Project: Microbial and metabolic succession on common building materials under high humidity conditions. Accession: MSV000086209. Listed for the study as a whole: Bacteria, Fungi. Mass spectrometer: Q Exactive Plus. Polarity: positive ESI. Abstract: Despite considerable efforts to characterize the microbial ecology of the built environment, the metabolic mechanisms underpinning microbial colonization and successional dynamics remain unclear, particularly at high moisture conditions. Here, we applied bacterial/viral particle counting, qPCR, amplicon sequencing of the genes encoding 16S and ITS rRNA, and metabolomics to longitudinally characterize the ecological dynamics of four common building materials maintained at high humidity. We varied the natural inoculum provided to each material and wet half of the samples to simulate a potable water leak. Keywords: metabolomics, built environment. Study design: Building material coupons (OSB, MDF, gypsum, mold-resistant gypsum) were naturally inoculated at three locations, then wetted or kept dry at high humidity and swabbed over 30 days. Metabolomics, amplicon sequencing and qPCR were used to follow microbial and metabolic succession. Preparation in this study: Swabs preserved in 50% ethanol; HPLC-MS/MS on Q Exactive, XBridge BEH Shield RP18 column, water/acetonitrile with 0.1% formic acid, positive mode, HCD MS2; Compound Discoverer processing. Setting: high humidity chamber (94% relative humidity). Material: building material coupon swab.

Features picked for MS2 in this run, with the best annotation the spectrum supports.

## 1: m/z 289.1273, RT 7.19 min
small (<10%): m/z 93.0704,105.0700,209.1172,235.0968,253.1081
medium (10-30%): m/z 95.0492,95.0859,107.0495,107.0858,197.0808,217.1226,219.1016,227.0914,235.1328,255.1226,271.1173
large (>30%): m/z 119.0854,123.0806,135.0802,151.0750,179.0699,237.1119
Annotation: Composition C13H21O7+; not identified further.
Peaks: 93.0704: C7H9+ | 95.0492: C6H7O+ | 95.0859: C7H11+ | 105.0700: C8H9+ | 107.0495: C7H7O+ | 107.0858: C8H11+ | 119.0854: C9H11+ | 123.0806: C8H11O+ | 135.0802: C9H11O+ | 151.0750: C9H11O2+ | 179.0699: C10H11O3+ | 197.0808: C10H13O4+ (C3H8O3 lost) | 209.1172: C12H17O3+ (CH4O4 lost) | 227.0914: C11H15O5+ (C2H6O2 lost) | 235.0968: C13H15O4+ (3 H2O lost) | 253.1081: C13H17O5+ (2 H2O lost) | 271.1173: C13H19O6+ (H2O lost)

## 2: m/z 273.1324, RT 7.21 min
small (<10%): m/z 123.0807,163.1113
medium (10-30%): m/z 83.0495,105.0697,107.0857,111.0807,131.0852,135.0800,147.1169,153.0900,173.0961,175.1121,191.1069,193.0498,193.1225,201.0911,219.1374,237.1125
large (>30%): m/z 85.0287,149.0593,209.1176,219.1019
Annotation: Best ion formula, uncertain: C13H21O6+.
Peaks: 83.0495: C5H7O+ | 85.0287: C4H5O2+ | 105.0697: C8H9+ | 107.0857: C8H11+ | 111.0807: C7H11O+ | 123.0807: C8H11O+ | 131.0852: C10H11+ | 135.0800: C9H11O+ | 147.1169: C11H15+ | 149.0593: C9H9O2+ | 163.1113: C11H15O+ | 173.0961: C12H13O+ | 175.1121: C12H15O+ (CH6O5 lost) | 191.1069: C12H15O2+ (CH6O4 lost) | 193.0498: C10H9O4+ (C3H12O2 lost) | 193.1225: C12H17O2+ (CH4O4 lost) | 201.0911: C13H13O2+ (H8O4 lost) | 209.1176: C12H17O3+ (CH2O2 + H2O lost) | 219.1019: C13H15O3+ (3 H2O lost) | 237.1125: C13H17O4+ (2 H2O lost)

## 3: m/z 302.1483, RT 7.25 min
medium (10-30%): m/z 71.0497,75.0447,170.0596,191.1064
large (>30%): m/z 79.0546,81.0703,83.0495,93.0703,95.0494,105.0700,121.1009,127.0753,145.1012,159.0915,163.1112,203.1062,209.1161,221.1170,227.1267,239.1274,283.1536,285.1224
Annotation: Level 4: C16H19N3O3 | [M+H]+.
Peaks: 71.0497: C4H7O+ | 75.0447: C3H7O2+ | 79.0546: C6H7+ | 81.0703: C6H9+ | 83.0495: C5H7O+ | 93.0703: C7H9+ | 95.0494: C6H7O+ | 105.0700: C8H9+ | 121.1009: C9H13+ | 127.0753: C7H11O2+ | 145.1012: C11H13+ | 159.0915: C10H11N2+ | 163.1112: C11H15O+ | 170.0596: C11H8NO+ | 191.1064: C12H15O2+ | 203.1062: C13H15O2+ (C3H5N3O lost) | 209.1161: C10H15N3O2+• | 221.1170: C13H17O3+ (C3H3N3 lost) | 227.1267: C10H17N3O3+• | 239.1274: C11H17N3O3+• | 285.1224: C16H17N2O3+ (NH3 lost)

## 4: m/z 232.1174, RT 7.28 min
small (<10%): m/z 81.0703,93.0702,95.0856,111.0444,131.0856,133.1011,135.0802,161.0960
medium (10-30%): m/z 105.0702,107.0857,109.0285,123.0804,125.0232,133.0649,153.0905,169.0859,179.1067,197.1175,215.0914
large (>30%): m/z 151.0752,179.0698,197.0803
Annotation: Ion C10H18NO5+, likely [M+NH4]+ of C10H14O5; structure open.
Peaks: 81.0703: C6H9+ | 93.0702: C7H9+ | 95.0856: C7H11+ | 105.0702: C8H9+ | 107.0857: C8H11+ | 109.0285: C6H5O2+ | 111.0444: C6H7O2+ | 123.0804: C8H11O+ | 125.0232: C6H5O3+ | 133.0649: C9H9O+ (CH9NO4 lost) | 135.0802: C9H11O+ (CH7NO4 lost) | 151.0752: C9H11O2+ (CH7NO3 lost) | 153.0905: C9H13O2+ (CH5NO3 lost) | 169.0859: C9H13O3+ (CH5NO2 lost) | 179.0698: C10H11O3+ (2 H2O + NH3 lost) | 197.0803: C10H13O4+ (H2O + NH3 lost) | 215.0914: C10H15O5+ (NH3 lost)

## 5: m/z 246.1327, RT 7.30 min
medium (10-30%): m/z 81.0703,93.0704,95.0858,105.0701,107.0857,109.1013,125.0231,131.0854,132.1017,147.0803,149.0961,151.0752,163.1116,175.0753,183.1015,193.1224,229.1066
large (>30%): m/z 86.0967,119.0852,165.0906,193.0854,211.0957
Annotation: Best ion formula, uncertain: C11H20NO5+.
Peaks: 81.0703: C6H9+ | 86.0967: C5H12N+ | 93.0704: C7H9+ | 95.0858: C7H11+ | 105.0701: C8H9+ | 107.0857: C8H11+ | 109.1013: C8H13+ | 119.0852: C9H11+ | 125.0231: C6H5O3+ | 131.0854: C10H11+ | 132.1017: C6H14NO2+ | 147.0803: C10H11O+ (CH9NO4 lost) | 149.0961: C10H13O+ (CH7NO4 lost) | 151.0752: C9H11O2+ (C2H9NO3 lost) | 165.0906: C10H13O2+ (CH7NO3 lost) | 175.0753: C11H11O2+ (H9NO3 lost) | 183.1015: C10H15O3+ (CH5NO2 lost) | 193.0854: C11H13O3+ (2 H2O + NH3 lost) | 211.0957: C11H15O4+ (H2O + NH3 lost) | 229.1066: C11H17O5+ (NH3 lost)
